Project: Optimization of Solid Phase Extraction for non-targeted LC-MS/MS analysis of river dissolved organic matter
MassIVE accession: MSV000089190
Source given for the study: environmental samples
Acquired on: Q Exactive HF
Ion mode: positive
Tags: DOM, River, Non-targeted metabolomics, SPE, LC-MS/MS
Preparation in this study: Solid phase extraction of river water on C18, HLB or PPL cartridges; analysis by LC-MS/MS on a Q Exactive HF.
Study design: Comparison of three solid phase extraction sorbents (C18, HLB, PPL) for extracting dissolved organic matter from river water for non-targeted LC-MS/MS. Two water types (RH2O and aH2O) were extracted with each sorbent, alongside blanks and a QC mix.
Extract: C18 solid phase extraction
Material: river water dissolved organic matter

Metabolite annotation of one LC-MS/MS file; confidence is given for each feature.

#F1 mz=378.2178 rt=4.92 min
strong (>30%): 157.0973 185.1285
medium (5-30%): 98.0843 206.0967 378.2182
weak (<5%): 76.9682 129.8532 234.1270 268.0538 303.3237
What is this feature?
Ion C23H28N3O2+, likely [M+H]+ of C23H27N3O2; structure open. Likely class: Benzazepines.
Ranked candidates for C23H27N3O2 [M+H]+: O=C(O)CN1CCN(CCCN2c3ccccc3C=Cc3ccccc32)CC1 (in silico) 22%; not listed 78%
Peak formulas, by exact mass: 378.2182 precursor; 206.0967 C15H12N+; 185.1285 C9H17N2O2+; 157.0973 C7H13N2O2+

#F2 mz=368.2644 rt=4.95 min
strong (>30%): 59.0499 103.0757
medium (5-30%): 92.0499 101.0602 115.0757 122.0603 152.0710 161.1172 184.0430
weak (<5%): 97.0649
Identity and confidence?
Ion C17H38NO7+, likely [M+NH4]+ of C17H34O7; structure open.
Peak formulas, by exact mass: 161.1172 C8H17O3+; 152.0710 C8H10NO2+; 115.0757 C6H11O2+; 103.0757 C5H11O2+; 101.0602 C5H9O2+; 97.0649 C6H9O+; 59.0499 C3H7O+

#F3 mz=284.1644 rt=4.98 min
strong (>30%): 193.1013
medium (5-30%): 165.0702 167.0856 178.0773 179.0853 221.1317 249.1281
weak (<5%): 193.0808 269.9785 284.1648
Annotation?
The ion is C18H22NO2+. Likely class: Benzene and substituted derivatives.
Peak formulas, by exact mass: 284.1648 precursor; 249.1281 C18H17O+ (H2O + NH3 lost); 193.1013 C15H13+ (C3H9NO2 lost); 179.0853 C14H11+; 167.0856 C13H11+; 165.0702 C13H9+

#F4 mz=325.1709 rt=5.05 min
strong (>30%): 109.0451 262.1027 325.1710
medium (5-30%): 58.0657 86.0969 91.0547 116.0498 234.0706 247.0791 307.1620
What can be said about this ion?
[M+H]+, C20H21FN2O, CN(C)CCCC1(c2ccc(F)cc2)OCc2cc(C#N)ccc21, Citalopram [level 2]. Belongs to Benzenoids / Benzene and substituted derivatives.
Peak formulas, by exact mass: 325.1710 precursor; 307.1620 C20H20FN2+ (H2O lost); 262.1027 C18H13FN+ (C2H9NO lost); 116.0498 C8H6N+; 109.0451 C7H6F+ fluorobenzyl; 58.0657 C3H8N+ dimethyliminium

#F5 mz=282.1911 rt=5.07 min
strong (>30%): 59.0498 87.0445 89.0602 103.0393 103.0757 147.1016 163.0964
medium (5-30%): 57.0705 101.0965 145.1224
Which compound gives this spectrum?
Ion C12H28NO6+, likely [M+NH4]+ of C12H24O6; structure open. Likely class: Carboxylic acids and derivatives.
Ranked candidates for C12H24O6 [M+NH4]+: 2-[2-[2-(2-butoxyethoxy)ethoxy]ethoxy]acetic acid, CCCCOCCOCCOCCOCC(=O)O 51%; not listed 49%
Peak formulas, by exact mass: 163.0964 C7H15O4+; 147.1016 C7H15O3+; 145.1224 C8H17O2+; 103.0757 C5H11O2+; 103.0393 C4H7O3+; 101.0965 C6H13O+; 89.0602 C4H9O2+; 87.0445 C4H7O2+; 59.0498 C3H7O+; 57.0705 C4H9+

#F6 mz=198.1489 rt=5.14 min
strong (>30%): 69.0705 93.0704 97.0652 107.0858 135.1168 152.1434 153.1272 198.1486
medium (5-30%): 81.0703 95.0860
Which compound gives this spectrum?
Best ion formula, uncertain: C11H20NO2+.
Peak formulas, by exact mass: 198.1486 precursor; 153.1272 C10H17O+ (CH3NO lost); 152.1434 C10H18N+ (CH2O2 lost); 135.1168 C10H15+ (CH5NO2 lost); 107.0858 C8H11+ (C3H9NO2 lost); 97.0652 C6H9O+; 95.0860 C7H11+; 93.0704 C7H9+; 81.0703 C6H9+; 69.0705 C5H9+

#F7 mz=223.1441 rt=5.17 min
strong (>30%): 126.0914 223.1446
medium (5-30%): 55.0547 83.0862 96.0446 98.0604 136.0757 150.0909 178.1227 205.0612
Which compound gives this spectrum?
The ion is C12H19N2O2+.
Peak formulas, by exact mass: 223.1446 precursor; 178.1227 C11H16NO+ (CH3NO lost); 150.0909 C9H12NO+ (C3H7NO lost); 136.0757 C8H10NO+ (C4H9NO lost); 126.0914 C7H12NO+ (C5H7NO lost); 98.0604 C5H8NO+; 96.0446 C5H6NO+; 83.0862 C6H11+; 55.0547 C4H7+

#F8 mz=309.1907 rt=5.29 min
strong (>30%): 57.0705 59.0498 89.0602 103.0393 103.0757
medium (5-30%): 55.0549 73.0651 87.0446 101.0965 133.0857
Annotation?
Ion C14H29O7+, likely [M+H]+ of C14H28O7; structure open.
Ranked candidates for C14H28O7 [M+H]+: 2-[2-[2-[2-(2-butoxyethoxy)ethoxy]ethoxy]ethoxy]acetic acid, CCCCOCCOCCOCCOCCOCC(=O)O 41%; not listed 59%
Peak formulas, by exact mass: 133.0857 C6H13O3+; 103.0757 C5H11O2+; 103.0393 C4H7O3+; 101.0965 C6H13O+; 89.0602 C4H9O2+; 87.0446 C4H7O2+; 73.0651 C4H9O+; 59.0498 C3H7O+; 57.0705 C4H9+; 55.0549 C4H7+

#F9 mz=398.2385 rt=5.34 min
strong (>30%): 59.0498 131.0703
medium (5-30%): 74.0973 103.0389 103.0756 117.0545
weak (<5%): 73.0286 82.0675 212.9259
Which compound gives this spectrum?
Ion C17H36NO9+, likely [M+NH4]+ of C17H32O9; structure open. Likely class: Carboxylic acids and derivatives.
Peak formulas, by exact mass: 131.0703 C6H11O3+; 117.0545 C5H9O3+; 103.0756 C5H11O2+; 103.0389 C4H7O3+; 73.0286 C3H5O2+; 59.0498 C3H7O+

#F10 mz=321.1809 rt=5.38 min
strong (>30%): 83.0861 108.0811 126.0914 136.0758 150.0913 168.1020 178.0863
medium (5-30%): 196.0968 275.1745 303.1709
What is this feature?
Ion C17H25N2O4+, likely [M+H]+ of C17H24N2O4; structure open.
Peak formulas, by exact mass: 303.1709 C17H23N2O3+ (H2O lost); 196.0968 C10H14NO3+; 178.0863 C10H12NO2+; 168.1020 C9H14NO2+; 150.0913 C9H12NO+; 136.0758 C8H10NO+; 126.0914 C7H12NO+; 108.0811 C7H10N+; 83.0861 C6H11+

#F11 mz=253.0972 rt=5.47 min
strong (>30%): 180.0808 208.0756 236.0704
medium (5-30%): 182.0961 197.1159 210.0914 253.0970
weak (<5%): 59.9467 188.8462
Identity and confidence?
Ion C15H13N2O2+, likely [M+H]+ of C15H12N2O2; structure open. Likely class: Benzazepines.
Peak formulas, by exact mass: 253.0970 precursor; 236.0704 C15H10NO2+ (NH3 lost); 210.0914 C14H12NO+ (HNCO lost); 208.0756 C14H10NO+ (CH3NO lost); 182.0961 C13H12N+ (C2HNO2 lost); 180.0808 C13H10N+ (C2H3NO2 lost)

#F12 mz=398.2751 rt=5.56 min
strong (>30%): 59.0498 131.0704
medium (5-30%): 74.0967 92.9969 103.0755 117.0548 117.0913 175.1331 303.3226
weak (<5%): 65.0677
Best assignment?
Ion C18H40NO8+, likely [M+NH4]+ of C18H36O8; structure open. Likely class: Organooxygen compounds.
Ranked candidates for C18H36O8 [M+NH4]+: CC(O)COC(C)COC(C)COC(C)C(=O)OC(C)COC(C)CO 6%; COCCOCCOCCOCCOCCOCCC(=O)OC(C)(C)C 4%; not listed 90%
Peak formulas, by exact mass: 175.1331 C9H19O3+; 131.0704 C6H11O3+; 117.0913 C6H13O2+; 117.0548 C5H9O3+; 103.0755 C5H11O2+; 59.0498 C3H7O+
